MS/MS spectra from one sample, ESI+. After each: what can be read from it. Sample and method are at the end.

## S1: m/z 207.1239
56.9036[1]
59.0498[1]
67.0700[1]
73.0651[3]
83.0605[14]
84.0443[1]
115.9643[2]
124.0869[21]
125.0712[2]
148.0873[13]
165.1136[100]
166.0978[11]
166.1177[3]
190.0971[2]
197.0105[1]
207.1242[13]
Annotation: Likely formula C10H14N4O ([M+H]+, ion C10H15N4O+). tR 3.7 min.
Assigned peaks: 83.0605 C4H7N2+ | 124.0869 C6H10N3+ | 148.0873 C8H10N3+ | 165.1136 C8H13N4+ | 166.0978 C8H12N3O+ | 207.1242 C10H15N4O+ (precursor)

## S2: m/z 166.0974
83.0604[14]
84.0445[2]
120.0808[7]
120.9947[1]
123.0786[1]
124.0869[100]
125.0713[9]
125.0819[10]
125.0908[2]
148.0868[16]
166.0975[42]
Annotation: Likely formula C8H11N3O ([M+H]+, ion C8H12N3O+). tR 3.8 min.
Assigned peaks: 83.0604 C4H7N2+ | 124.0869 C6H10N3+ | 125.0713 C6H9N2O+ | 148.0868 C8H10N3+ | 166.0975 C8H12N3O+ (precursor)
Candidates for C8H11N3O [M+H]+, with the chance of each: N-(2,5-dimethylpyrimidin-4-yl)acetamide, CC(=O)Nc1nc(C)ncc1C (in silico) 9% | CC(=O)Nc1cnc(C)nc1C (in silico) 4% | CC(=O)Nc1nc(C)cnc1C (in silico) 4% | other 83%

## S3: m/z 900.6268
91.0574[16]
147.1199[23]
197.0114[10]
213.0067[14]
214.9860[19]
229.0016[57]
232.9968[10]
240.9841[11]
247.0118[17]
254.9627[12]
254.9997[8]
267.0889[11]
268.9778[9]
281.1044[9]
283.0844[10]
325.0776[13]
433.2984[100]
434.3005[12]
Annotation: No confident match or formula. tR 3.9 min.

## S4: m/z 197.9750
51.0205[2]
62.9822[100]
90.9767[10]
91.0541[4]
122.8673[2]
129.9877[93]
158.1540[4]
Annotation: No confident match or formula. tR 4.3 min.

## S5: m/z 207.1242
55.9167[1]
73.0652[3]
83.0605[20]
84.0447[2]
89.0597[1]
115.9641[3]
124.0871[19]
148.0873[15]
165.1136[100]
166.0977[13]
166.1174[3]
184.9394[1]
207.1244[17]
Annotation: Likely formula C10H14N4O ([M+H]+, ion C10H15N4O+). tR 4.5 min.
Assigned peaks: 83.0605 C4H7N2+ | 124.0871 C6H10N3+ | 148.0873 C8H10N3+ | 165.1136 C8H13N4+ | 166.0977 C8H12N3O+ | 207.1244 C10H15N4O+ (precursor)

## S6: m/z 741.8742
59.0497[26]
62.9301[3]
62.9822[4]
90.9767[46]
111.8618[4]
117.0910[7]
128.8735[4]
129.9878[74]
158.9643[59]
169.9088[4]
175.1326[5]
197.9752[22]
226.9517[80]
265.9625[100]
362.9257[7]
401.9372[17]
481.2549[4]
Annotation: Not annotated. tR 5.2 min.

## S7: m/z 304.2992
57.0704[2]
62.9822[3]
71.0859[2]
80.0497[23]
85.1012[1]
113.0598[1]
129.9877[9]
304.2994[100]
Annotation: Cetylpyridinium, CCCCCCCCCCCCCCCC[n+]1ccccc1 or a close isomer (C21H38N, [M]+). Likely class: Pyridines and derivatives. tR 5.3 min.
Assigned peaks: 57.0704 C4H9+ | 71.0859 C5H11+ | 80.0497 C5H6N+ | 304.2994 C21H38N+ (precursor)
Candidates for C21H38N [M]+, with the chance of each: Cetylpyridinium, CCCCCCCCCCCCCCCC[n+]1ccccc1 92% | other 8%

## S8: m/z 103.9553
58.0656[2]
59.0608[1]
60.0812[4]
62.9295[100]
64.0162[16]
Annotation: No confident match or formula. tR 5.4 min.

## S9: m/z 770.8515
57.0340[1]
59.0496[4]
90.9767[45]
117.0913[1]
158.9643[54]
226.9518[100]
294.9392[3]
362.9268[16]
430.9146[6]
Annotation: Unknown. tR 5.7 min.

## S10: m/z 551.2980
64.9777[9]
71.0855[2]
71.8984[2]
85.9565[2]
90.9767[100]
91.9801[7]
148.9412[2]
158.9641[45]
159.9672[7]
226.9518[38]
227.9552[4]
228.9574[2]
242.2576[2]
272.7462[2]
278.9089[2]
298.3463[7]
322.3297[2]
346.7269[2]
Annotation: Unknown. tR 5.8 min.

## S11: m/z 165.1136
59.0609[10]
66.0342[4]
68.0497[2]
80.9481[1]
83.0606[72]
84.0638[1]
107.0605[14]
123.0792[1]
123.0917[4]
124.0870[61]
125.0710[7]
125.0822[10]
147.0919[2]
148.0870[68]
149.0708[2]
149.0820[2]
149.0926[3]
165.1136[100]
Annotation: Ion formula C8H13N4+; adduct and structure open. tR 5.8 min.
Assigned peaks: 59.0609 C2H7N2+ | 66.0342 C4H4N+ | 83.0606 C4H7N2+ | 107.0605 C6H7N2+ | 123.0917 C7H11N2+ | 124.0870 C6H10N3+ | 125.0822 C5H9N4+ | 148.0870 C8H10N3+ | 165.1136 C8H13N4+ (precursor)

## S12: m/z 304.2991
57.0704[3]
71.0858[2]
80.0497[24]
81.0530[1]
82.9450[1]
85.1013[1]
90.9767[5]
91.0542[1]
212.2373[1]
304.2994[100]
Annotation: Cetylpyridinium, CCCCCCCCCCCCCCCC[n+]1ccccc1 or a close isomer (C21H38N, [M]+). tR 5.8 min.
Assigned peaks: 57.0704 C4H9+ | 71.0858 C5H11+ | 80.0497 C5H6N+ | 91.0542 C7H7+ | 304.2994 C21H38N+ (precursor)
Candidates for C21H38N [M]+, with the chance of each: Cetylpyridinium, CCCCCCCCCCCCCCCC[n+]1ccccc1 93% | other 7%
